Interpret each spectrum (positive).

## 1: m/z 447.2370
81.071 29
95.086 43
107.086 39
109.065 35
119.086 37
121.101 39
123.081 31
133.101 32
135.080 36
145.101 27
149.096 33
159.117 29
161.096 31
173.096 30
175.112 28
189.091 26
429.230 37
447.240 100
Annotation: Fragments: 189.091 C12H13O2+, 119.086 C9H11+, 109.065 C7H9O+, 107.086 C8H11+, 95.086 C7H11+, 81.071 C6H9+. Ion C25H35O7+, likely [M+H]+ of C25H34O7; structure open. Observed at 500 s.

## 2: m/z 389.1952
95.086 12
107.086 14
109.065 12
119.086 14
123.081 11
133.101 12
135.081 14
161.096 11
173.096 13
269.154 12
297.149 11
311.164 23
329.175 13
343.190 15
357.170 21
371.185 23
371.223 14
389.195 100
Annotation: Assigned ions: 371.185 C22H27O5+, 357.170 C21H25O5+, 311.164 C20H23O3+. Composition C22H29O6+; not identified further. Observed at 486 s.

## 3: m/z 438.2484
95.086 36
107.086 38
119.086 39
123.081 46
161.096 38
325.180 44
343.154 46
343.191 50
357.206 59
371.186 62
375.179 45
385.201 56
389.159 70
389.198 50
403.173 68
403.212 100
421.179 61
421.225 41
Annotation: Assigned ions: 403.212 C23H31O6+, 385.201 C23H29O5+, 371.186 C22H27O5+, 357.206 C22H29O4+. Ion C23H36NO7+, likely [M+NH4]+ of C23H32O7; structure open. Observed at 489 s.

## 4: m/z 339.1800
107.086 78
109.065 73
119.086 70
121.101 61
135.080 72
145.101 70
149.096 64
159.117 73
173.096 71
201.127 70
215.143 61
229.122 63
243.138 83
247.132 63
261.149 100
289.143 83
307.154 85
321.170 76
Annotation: Fragments: 307.154 C17H23O5+, 261.149 C16H21O3+. Ion C18H27O6+, likely [M+H]+ of C18H26O6; structure open. Observed at 474 s.

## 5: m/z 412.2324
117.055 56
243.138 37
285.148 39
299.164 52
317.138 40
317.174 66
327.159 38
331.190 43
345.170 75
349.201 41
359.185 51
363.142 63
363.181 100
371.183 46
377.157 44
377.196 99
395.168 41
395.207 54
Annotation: Main product ions: 377.196 C21H29O6+, 363.181 C20H27O6+, 345.170 C20H25O5+. Ion C21H34NO7+, likely [M+NH4]+ of C21H30O7; structure open. Observed at 483 s.

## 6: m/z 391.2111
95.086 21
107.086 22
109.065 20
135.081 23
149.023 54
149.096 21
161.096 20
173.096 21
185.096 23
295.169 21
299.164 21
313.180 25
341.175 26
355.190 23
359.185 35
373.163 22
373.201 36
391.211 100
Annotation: Peaks explained: 373.201 C22H29O5+, 359.185 C21H27O5+, 341.175 C21H25O4+, 149.023 C8H5O3+. Composition C22H31O6+; not identified further. Observed at 486 s.

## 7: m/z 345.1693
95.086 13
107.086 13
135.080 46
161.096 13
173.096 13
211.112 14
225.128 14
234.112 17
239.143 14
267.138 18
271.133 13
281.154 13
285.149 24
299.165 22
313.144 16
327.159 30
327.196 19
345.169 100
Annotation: Fragments: 327.159 C20H23O4+, 313.144 C19H21O4+, 299.165 C19H23O3+, 285.149 C18H21O3+, 267.138 C18H19O2+, 225.128 C16H17O+. Composition C20H25O5+; not identified further. Observed at 500 s.

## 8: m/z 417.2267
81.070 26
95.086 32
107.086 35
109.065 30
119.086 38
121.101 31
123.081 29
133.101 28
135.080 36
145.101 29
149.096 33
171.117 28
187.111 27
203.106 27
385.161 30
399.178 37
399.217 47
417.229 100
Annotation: Composition C24H33O6+; not identified further. Observed at 494 s.

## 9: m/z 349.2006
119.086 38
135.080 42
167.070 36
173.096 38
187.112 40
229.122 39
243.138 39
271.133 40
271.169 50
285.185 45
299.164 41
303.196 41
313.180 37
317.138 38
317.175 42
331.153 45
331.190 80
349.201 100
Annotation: Fragments: 331.190 C20H27O4+, 285.185 C19H25O2+, 271.169 C18H23O2+. Composition C20H29O5+; not identified further. Observed at 494 s.

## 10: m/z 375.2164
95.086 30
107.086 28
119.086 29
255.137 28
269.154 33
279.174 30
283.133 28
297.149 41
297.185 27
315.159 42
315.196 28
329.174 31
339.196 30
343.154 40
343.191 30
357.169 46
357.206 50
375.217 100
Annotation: Assigned ions: 357.206 C22H29O4+, 315.159 C19H23O4+. Composition C22H31O5+; not identified further. Observed at 497 s.
Ranked candidates for C22H30O5 [M+H]+: COC1=CC(C)C2CC3OC(=O)CC4C(C)=C(OC)CC(C2(C)C1=O)C34C 0.06 | CC1CC2(C)C(=CC1=O)CCC1C2C(=O)CC2(C)C1CCC2(O)C(=O)CO 0.06 | none of these 0.88

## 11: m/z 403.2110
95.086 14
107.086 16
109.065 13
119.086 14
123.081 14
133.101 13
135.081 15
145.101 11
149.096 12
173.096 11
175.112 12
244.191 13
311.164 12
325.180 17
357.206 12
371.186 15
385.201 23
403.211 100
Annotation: Assigned ions: 385.201 C23H29O5+, 371.186 C22H27O5+, 325.180 C21H25O3+, 107.086 C8H11+. Composition C23H31O6+; not identified further. Observed at 502 s.

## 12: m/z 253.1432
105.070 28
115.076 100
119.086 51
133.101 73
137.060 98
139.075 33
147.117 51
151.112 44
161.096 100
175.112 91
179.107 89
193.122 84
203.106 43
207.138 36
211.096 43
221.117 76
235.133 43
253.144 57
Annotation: Assigned ions: 179.107 C11H15O2+, 137.060 C8H9O2+, 115.076 C6H11O2+. Composition C14H21O4+; not identified further. Observed at 484 s.

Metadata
Source given for the study: environmental samples
Instrument: Q Exactive
Study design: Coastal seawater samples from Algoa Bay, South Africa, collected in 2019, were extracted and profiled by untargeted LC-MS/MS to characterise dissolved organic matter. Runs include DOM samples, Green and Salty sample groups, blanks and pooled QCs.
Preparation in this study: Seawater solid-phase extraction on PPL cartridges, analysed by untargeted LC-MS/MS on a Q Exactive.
Extract: PPL solid-phase extraction
Material: coastal sea water DOM
Dataset: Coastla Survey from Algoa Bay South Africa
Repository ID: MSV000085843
